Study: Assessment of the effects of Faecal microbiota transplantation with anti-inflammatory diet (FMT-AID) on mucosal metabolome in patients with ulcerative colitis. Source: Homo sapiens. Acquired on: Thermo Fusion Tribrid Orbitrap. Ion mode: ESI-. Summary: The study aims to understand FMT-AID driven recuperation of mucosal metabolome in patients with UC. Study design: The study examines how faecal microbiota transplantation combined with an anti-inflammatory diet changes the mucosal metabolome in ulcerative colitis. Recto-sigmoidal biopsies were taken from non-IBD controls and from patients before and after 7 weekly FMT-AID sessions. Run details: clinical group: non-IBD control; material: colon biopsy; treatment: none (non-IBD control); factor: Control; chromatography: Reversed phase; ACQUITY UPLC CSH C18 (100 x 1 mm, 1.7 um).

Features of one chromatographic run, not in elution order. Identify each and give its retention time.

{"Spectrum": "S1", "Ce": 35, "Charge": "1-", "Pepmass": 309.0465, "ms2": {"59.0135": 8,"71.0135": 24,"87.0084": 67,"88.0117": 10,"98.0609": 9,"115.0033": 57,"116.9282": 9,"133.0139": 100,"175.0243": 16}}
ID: Ion C10H13O11-, likely [M-H]- of C10H14O11; structure open. Confidence 0.79. RT 1.1 min.
Assigned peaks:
  m/z 175.0243 C6H7O6- (C4H6O5 lost)
  m/z 133.0139 C4H5O5- (C6H8O6 lost)
  m/z 115.0033 C4H3O4- (C6H10O7 lost)
  m/z 87.0084 C3H3O3-
  m/z 71.0135 C3H3O2-
  m/z 59.0135 C2H3O2-
Possible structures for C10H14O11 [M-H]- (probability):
  O=C(CC(O)C(=O)O)OC1OC(C(=O)O)C(O)C(O)C1O (in silico): 0.07
  O=C(O)CC(O)C(=O)OC1OC(C(=O)O)C(O)C(O)C1O (in silico): 0.03
  none of these: 0.90

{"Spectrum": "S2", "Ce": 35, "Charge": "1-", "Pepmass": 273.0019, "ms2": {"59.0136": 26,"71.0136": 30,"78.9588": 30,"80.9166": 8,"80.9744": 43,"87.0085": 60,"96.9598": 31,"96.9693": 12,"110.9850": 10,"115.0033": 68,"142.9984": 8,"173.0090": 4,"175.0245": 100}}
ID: Best ion formula, uncertain: C6H10O10P-. Confidence 0.70. RT 1.1 min.
Assigned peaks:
  m/z 175.0245 C6H7O6- (H3PO4 lost)
  m/z 173.0090 C6H5O6- (H5O4P lost)
  m/z 142.9984 C5H3O5- (CH7O5P lost)
  m/z 115.0033 C4H3O4- (C2H7O6P lost)
  m/z 110.9850 CH4O4P- (C5H6O6 lost)
  m/z 96.9693 H2O4P- (C6H8O6 lost)
  m/z 87.0085 C3H3O3- (C3H7O7P lost)
  m/z 80.9744 H2O3P- (C6H8O7 lost)
  m/z 78.9588 O3P- (C6H10O7 lost)
  m/z 71.0136 C3H3O2-
  m/z 59.0136 C2H3O2-

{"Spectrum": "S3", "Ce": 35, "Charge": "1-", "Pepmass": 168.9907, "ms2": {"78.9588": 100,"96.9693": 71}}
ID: Ion C3H6O6P-, likely [M-H]- of C3H7O6P; structure open. Confidence 0.97. RT 1.7 min.
Assigned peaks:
  m/z 96.9693 H2O4P- (C3H4O2 lost)
  m/z 78.9588 O3P- (C3H6O3 lost)
Possible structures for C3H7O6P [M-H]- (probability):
  Glyceraldehyde 3-phosphate, O=CC(O)COP(=O)(O)O: 0.41
  Dihydroxyacetone phosphate, O=C(CO)COP(=O)(O)O: 0.19
  2-phosphonooxypropanoic acid, CC(OP(=O)(O)O)C(=O)O: 0.10
  none of these: 0.30

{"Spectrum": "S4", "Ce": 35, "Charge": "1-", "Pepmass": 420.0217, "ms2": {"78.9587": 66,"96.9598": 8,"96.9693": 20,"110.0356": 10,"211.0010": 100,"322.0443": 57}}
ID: Level 4: C9H17N3O12P2 | [M-H]-. RT 1.2 min.
Assigned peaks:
  m/z 322.0443 C9H13N3O8P- (H3PO4 lost)
  m/z 211.0010 C5H8O7P-
  m/z 110.0356 C4H4N3O-
  m/z 96.9693 H2O4P-
  m/z 78.9587 O3P-

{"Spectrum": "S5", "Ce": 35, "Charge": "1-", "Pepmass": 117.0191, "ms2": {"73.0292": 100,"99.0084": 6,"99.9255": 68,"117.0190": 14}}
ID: Ion formula C4H5O4-; adduct and structure open. Confidence 1.00. RT 2.2 min.
Assigned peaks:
  m/z 117.0190 C4H5O4- (precursor)
  m/z 99.0084 C4H3O3- (H2O lost)
  m/z 73.0292 C3H5O2- (CO2 lost)
